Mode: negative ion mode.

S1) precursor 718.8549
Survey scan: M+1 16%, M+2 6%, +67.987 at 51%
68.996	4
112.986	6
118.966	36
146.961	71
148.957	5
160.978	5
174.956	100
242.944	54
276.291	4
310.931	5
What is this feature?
Not annotated. RT 11.7 min. Collision energy 60.

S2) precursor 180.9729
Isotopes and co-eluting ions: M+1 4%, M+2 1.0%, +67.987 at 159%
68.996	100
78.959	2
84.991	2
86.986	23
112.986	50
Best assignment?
Unassigned. RT 12.0 min. Collision energy 60.

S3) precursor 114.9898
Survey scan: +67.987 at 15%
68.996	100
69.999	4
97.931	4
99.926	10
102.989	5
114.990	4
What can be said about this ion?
Unknown. RT 12.0 min. Collision energy 60.

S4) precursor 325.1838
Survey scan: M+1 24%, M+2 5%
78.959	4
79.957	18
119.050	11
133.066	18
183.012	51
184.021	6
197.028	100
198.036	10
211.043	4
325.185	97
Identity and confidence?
Ion C18H29O3S-, likely [M-H]- of C18H30O3S; structure open. (p = 0.99). RT 11.8 min. Collision energy 60.
Structure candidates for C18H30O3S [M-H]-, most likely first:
- 4-dodecan-3-ylbenzenesulfonic acid, CCCCCCCCCC(CC)c1ccc(S(=O)(=O)O)cc1: 13%
- other: 87%
Annotated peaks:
- 119.050 C8H7O-
- 133.066 C9H9O-
- 183.012 C8H7O3S-
- 197.028 C9H9O3S-
- 198.036 C9H10O3S-•
- 211.043 C10H11O3S-
- 325.185 precursor

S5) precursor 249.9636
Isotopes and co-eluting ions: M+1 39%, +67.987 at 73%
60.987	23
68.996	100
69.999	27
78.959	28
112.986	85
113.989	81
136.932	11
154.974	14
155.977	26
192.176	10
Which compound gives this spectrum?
Unassigned. RT 11.8 min. Collision energy 60.

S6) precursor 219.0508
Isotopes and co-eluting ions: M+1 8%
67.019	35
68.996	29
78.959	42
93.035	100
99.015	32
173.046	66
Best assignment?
Ion formula C8H11O7-; adduct and structure open. Likely class: Organooxygen compounds. (p = 0.99). RT 11.6 min. Collision energy 60.
Annotated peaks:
- 67.019 C4H3O-
- 93.035 C6H5O-
- 173.046 C7H9O5- loss of CH2O2

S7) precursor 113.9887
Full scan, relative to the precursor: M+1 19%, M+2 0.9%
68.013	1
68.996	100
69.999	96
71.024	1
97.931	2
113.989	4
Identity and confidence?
No confident match or formula. RT 11.8 min. Collision energy 60.

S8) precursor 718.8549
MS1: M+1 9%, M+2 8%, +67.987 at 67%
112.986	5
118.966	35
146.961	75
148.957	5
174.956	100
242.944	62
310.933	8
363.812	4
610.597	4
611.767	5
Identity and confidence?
No annotation. RT 11.8 min. Collision energy 60.

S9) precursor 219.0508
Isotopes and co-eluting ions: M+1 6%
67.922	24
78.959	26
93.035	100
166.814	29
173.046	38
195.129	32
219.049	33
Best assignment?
Ion formula C8H11O7-; adduct and structure open. (p = 0.99). RT 11.8 min. Collision energy 60.
Annotated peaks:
- 93.035 C6H5O-
- 173.046 C7H9O5- loss of CH2O2
- 219.049 precursor

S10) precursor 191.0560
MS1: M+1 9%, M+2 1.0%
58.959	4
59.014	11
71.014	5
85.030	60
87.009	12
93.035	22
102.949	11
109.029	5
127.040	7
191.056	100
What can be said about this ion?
C7H12O6, seen as [M-H]-. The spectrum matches Quinic acid, O=C(O)C1(O)CC(O)C(O)C(O)C1 (MSI level 2). RT 11.8 min. Collision energy 60.
Annotated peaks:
- 59.014 C2H3O2- acetate or sugar cross-ring ion
- 71.014 C3H3O2-
- 85.030 C4H5O2-
- 87.009 C3H3O3-
- 93.035 C6H5O- loss of CH6O5
- 109.029 C6H5O2- loss of CH6O4
- 127.040 C6H7O3- loss of CH2O2 + H2O
- 191.056 precursor

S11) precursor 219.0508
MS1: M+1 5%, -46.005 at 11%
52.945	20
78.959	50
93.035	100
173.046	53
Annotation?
Ion formula C8H11O7-; adduct and structure open. (p = 1.00). RT 11.9 min. Collision energy 60.
Annotated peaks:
- 93.035 C6H5O-
- 173.046 C7H9O5- loss of CH2O2

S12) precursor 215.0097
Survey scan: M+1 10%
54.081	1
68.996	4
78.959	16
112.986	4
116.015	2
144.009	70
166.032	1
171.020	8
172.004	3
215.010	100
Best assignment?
Ion C10H3N2O4-, likely [M-H]- of C10H4N2O4; structure open. (p = 0.98). RT 12.0 min. Collision energy 60.
Structure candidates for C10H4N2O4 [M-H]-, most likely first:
- pyrrolo[3,4-f]isoindole-1,3,5,7-tetrone, O=c1[nH]c(=O)c2cc3c(=O)[nH]c(=O)c3cc12: 49%
- pyrrolo[3,4-e]isoindole-1,3,6,8-tetrone, O=c1[nH]c(=O)c2c1ccc1c(=O)[nH]c(=O)c12: 11%
- 3,5-diiminofuro[3,4-f][2]benzofuran-1,7-dione, N=c1oc(=O)c2cc3c(=O)oc(=N)c3cc12: 4%
- other: 36%

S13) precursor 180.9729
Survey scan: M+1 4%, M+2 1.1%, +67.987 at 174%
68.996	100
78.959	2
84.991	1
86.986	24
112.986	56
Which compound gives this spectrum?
Unassigned. RT 11.7 min. Collision energy 60.

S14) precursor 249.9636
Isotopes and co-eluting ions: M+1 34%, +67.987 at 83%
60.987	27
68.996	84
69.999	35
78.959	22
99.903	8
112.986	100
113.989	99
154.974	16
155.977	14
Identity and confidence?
No annotation. RT 11.6 min. Collision energy 60.

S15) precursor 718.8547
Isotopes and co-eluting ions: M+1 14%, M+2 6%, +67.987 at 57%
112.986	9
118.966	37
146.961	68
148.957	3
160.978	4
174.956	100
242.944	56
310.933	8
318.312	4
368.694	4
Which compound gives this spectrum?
No confident match or formula. RT 11.5 min. Collision energy 60.

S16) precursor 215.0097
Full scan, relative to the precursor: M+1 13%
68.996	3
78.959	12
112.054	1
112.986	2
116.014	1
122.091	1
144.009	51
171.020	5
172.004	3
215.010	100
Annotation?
Ion C10H3N2O4-, likely [M-H]- of C10H4N2O4; structure open. (p = 0.98). RT 11.8 min. Collision energy 60.
Structure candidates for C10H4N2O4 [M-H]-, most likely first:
- pyrrolo[3,4-f]isoindole-1,3,5,7-tetrone, O=c1[nH]c(=O)c2cc3c(=O)[nH]c(=O)c3cc12: 49%
- pyrrolo[3,4-e]isoindole-1,3,6,8-tetrone, O=c1[nH]c(=O)c2c1ccc1c(=O)[nH]c(=O)c12: 11%
- 3,5-diiminofuro[3,4-f][2]benzofuran-1,7-dione, N=c1oc(=O)c2cc3c(=O)oc(=N)c3cc12: 4%
- other: 36%

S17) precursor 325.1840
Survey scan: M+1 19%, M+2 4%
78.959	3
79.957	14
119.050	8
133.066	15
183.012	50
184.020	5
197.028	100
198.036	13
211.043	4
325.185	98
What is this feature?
Ion C18H29O3S-, likely [M-H]- of C18H30O3S; structure open. (p = 0.99). RT 11.9 min. Collision energy 60.
Structure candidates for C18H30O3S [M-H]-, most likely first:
- 4-dodecan-3-ylbenzenesulfonic acid, CCCCCCCCCC(CC)c1ccc(S(=O)(=O)O)cc1: 13%
- other: 87%
Annotated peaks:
- 119.050 C8H7O-
- 133.066 C9H9O-
- 183.012 C8H7O3S-
- 197.028 C9H9O3S-
- 198.036 C9H10O3S-•
- 211.043 C10H11O3S-
- 325.185 precursor

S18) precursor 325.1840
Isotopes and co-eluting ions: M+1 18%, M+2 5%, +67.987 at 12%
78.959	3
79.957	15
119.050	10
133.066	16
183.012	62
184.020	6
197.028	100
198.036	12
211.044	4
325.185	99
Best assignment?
Ion C18H29O3S-, likely [M-H]- of C18H30O3S; structure open. Likely class: Benzene and substituted derivatives. (p = 0.99). RT 11.6 min. Collision energy 60.
Structure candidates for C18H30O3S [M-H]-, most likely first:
- 4-dodecan-3-ylbenzenesulfonic acid, CCCCCCCCCC(CC)c1ccc(S(=O)(=O)O)cc1: 13%
- other: 87%
Annotated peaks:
- 119.050 C8H7O-
- 133.066 C9H9O-
- 183.012 C8H7O3S-
- 197.028 C9H9O3S-
- 198.036 C9H10O3S-•
- 211.044 C10H11O3S-
- 325.185 precursor

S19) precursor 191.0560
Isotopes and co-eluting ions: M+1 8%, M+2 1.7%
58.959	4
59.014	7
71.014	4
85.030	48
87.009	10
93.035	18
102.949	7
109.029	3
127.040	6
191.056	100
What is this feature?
[M-H]- of Quinic acid (C7H12O6); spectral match. O=C(O)C1(O)CC(O)C(O)C(O)C1 Regioisomers cannot be ruled out by MS2. RT 12.0 min. Collision energy 60.
Annotated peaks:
- 59.014 C2H3O2- acetate or sugar cross-ring ion
- 71.014 C3H3O2-
- 85.030 C4H5O2-
- 87.009 C3H3O3-
- 93.035 C6H5O- loss of CH6O5
- 109.029 C6H5O2- loss of CH6O4
- 127.040 C6H7O3- loss of CH2O2 + H2O
- 191.056 precursor

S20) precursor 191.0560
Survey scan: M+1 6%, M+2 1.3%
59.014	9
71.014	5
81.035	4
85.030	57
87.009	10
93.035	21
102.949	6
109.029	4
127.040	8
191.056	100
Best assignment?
Quinic acid, C7H12O6, [M-H]-, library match (level 2). SMILES O=C(O)C1(O)CC(O)C(O)C(O)C1. RT 11.7 min. Collision energy 60.
Annotated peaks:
- 59.014 C2H3O2- acetate or sugar cross-ring ion
- 71.014 C3H3O2-
- 81.035 C5H5O-
- 85.030 C4H5O2-
- 87.009 C3H3O3-
- 93.035 C6H5O- loss of CH6O5
- 109.029 C6H5O2- loss of CH6O4
- 127.040 C6H7O3- loss of CH2O2 + H2O
- 191.056 precursor

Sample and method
Source: Quercus ilex
Instrument: Thermo Q Exactive Orbitrap
Treatment: control (watered, not inoculated)
Time: day 12
Method: negative mode
Material: leaf
This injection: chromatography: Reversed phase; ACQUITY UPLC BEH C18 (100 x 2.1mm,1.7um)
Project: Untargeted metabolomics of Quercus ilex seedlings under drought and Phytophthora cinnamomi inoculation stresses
